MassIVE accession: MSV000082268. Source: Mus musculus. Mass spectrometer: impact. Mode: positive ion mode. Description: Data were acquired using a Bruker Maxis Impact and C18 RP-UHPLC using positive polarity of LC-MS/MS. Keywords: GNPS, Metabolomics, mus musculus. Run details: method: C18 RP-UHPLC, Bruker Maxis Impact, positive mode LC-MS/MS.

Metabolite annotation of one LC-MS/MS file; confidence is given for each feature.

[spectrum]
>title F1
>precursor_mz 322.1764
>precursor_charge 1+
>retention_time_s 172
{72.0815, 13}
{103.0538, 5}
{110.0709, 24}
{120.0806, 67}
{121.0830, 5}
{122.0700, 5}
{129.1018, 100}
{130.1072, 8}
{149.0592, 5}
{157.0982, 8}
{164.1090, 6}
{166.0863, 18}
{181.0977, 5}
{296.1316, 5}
Likely formula C16H23N3O4 ([M+H]+, ion C16H24N3O4+).
Assigned peaks: m/z 72.0815 C4H10N+ | m/z 103.0538 C8H7+ | m/z 110.0709 C5H8N3+ | m/z 120.0806 C8H10N+ | m/z 129.1018 C6H13N2O+ | m/z 149.0592 C9H9O2+ | m/z 166.0863 C9H12NO2+ | m/z 181.0977 C9H13N2O2+

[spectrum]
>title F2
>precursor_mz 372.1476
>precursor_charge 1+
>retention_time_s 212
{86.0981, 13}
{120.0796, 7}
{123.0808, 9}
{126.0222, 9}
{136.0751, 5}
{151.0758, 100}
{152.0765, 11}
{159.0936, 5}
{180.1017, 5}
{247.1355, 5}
The ion is C17H26NO6S+. Class: Benzopyrans.
Assigned peaks: m/z 120.0796 C8H10N+ | m/z 123.0808 C8H11O+ | m/z 126.0222 C2H8NO3S+ | m/z 136.0751 C8H10NO+ | m/z 151.0758 C9H11O2+ | m/z 180.1017 C10H14NO2+ | m/z 247.1355 C12H23O3S+

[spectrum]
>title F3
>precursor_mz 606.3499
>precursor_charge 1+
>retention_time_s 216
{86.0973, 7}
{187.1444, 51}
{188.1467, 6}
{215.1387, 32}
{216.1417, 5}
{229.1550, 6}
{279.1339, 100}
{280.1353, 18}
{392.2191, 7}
Likely formula C30H47N5O8 ([M+H]+, ion C30H48N5O8+). Class: Polypeptides.
Assigned peaks: m/z 187.1444 C9H19N2O2+ | m/z 215.1387 C10H19N2O3+ | m/z 229.1550 C11H21N2O3+ | m/z 279.1339 C14H19N2O4+

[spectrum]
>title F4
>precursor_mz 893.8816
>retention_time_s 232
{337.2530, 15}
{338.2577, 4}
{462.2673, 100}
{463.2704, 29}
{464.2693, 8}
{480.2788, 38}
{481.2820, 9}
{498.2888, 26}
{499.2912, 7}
Unknown.

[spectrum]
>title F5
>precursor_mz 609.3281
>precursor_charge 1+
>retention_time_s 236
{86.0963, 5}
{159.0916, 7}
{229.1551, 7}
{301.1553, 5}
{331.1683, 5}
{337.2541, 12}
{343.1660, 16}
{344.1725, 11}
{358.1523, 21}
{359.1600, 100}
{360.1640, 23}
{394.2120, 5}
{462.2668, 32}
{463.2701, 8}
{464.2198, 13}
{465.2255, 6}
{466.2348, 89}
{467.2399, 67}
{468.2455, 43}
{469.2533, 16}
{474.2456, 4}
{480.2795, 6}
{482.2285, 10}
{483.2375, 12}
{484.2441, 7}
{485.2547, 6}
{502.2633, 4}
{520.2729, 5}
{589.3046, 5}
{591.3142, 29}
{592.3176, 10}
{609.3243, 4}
Likely formula C33H44N4O7 ([M+H]+, ion C33H45N4O7+). Class: Tetrapyrroles and derivatives.
Assigned peaks: m/z 86.0963 C5H12N+ | m/z 159.0916 C10H11N2+ | m/z 229.1551 C11H21N2O3+ | m/z 331.1683 C23H23O2+ | m/z 343.1660 C22H21N3O+• | m/z 344.1725 C19H24N2O4+• | m/z 358.1523 C19H22N2O5+• | m/z 359.1600 C19H23N2O5+ | m/z 394.2120 C23H28N3O3+ | m/z 462.2668 C32H34N2O+• | m/z 464.2198 C31H30NO3+ | m/z 466.2348 C28H34O6+• | m/z 467.2399 C26H33N3O5+• | m/z 482.2285 C26H32N3O6+ | m/z 483.2375 C28H35O7+ | m/z 484.2441 C26H34N3O6+ | m/z 609.3243 C33H45N4O7+ precursor

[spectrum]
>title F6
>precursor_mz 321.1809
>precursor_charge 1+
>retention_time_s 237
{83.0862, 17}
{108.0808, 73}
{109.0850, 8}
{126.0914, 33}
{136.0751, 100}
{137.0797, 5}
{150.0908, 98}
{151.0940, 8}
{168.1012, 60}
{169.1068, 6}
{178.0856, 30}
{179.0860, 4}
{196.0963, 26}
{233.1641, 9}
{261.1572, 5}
Likely formula C17H24N2O4 ([M+H]+, ion C17H25N2O4+).
Assigned peaks: m/z 83.0862 C6H11+ | m/z 108.0808 C7H10N+ | m/z 126.0914 C7H12NO+ | m/z 136.0751 C8H10NO+ | m/z 150.0908 C9H12NO+ | m/z 168.1012 C9H14NO2+ | m/z 178.0856 C10H12NO2+ | m/z 196.0963 C10H14NO3+ | m/z 233.1641 C14H21N2O+ (loss of C3H4O3)

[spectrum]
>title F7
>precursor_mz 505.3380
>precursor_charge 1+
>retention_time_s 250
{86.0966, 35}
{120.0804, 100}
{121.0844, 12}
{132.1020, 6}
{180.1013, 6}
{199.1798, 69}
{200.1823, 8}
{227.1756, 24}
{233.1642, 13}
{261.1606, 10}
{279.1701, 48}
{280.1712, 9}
Likely formula C27H44N4O5 ([M+H]+, ion C27H45N4O5+). Class: Polypeptides.
Assigned peaks: m/z 86.0966 C5H12N+ | m/z 120.0804 C8H10N+ | m/z 132.1020 C6H14NO2+ | m/z 180.1013 C10H14NO2+ | m/z 199.1798 C11H23N2O+ | m/z 227.1756 C12H23N2O2+ | m/z 233.1642 C14H21N2O+ | m/z 279.1701 C15H23N2O3+

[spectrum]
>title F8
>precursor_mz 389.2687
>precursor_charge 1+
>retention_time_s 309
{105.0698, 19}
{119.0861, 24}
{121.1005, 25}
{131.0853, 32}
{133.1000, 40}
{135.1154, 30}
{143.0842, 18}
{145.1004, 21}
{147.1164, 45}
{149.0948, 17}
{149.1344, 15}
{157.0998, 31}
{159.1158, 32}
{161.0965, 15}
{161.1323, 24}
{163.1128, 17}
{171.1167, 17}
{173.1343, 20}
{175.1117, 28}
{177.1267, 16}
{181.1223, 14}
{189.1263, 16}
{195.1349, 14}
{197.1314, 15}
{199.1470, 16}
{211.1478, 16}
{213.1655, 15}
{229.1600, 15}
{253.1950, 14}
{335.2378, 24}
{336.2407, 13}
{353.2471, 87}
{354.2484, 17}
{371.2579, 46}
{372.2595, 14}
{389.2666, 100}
Level 2: C24H36O4 | [M+H]+ | CC(CCC(=O)O)C1CCC2C3CC(=O)C4CC(=O)CCC4(C)C3CCC12C.
Assigned peaks: m/z 105.0698 C8H9+ | m/z 119.0861 C9H11+ | m/z 121.1005 C9H13+ | m/z 131.0853 C10H11+ | m/z 133.1000 C10H13+ | m/z 145.1004 C11H13+ | m/z 147.1164 C11H15+ | m/z 159.1158 C12H15+ | m/z 161.0965 C11H13O+ | m/z 161.1323 C12H17+ | m/z 171.1167 C13H15+ | m/z 175.1117 C12H15O+ | m/z 177.1267 C12H17O+ | m/z 189.1263 C13H17O+ | m/z 197.1314 C15H17+ | m/z 199.1470 C15H19+ | m/z 211.1478 C16H19+ | m/z 353.2471 C24H33O2+ (loss of 2 H2O) | m/z 371.2579 C24H35O3+ (loss of H2O) | m/z 389.2666 C24H37O4+ precursor

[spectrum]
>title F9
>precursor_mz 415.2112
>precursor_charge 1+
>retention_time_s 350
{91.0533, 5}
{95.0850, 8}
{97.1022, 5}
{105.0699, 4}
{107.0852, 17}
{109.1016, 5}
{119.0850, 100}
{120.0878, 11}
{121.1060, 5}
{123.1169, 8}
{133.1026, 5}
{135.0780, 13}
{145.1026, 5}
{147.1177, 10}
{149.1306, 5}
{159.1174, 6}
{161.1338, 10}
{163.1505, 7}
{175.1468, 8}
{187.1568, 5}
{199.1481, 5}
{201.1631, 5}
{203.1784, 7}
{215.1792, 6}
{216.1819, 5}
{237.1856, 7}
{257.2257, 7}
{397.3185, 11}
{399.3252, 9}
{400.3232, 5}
The ion is C24H31O6+.
Assigned peaks: m/z 91.0533 C7H7+ | m/z 95.0850 C7H11+ | m/z 105.0699 C8H9+ | m/z 107.0852 C8H11+ | m/z 109.1016 C8H13+ | m/z 119.0850 C9H11+ | m/z 123.1169 C9H15+ | m/z 159.1174 C12H15+ | m/z 199.1481 C15H19+ | m/z 201.1631 C15H21+ | m/z 203.1784 C15H23+ | m/z 215.1792 C16H23+
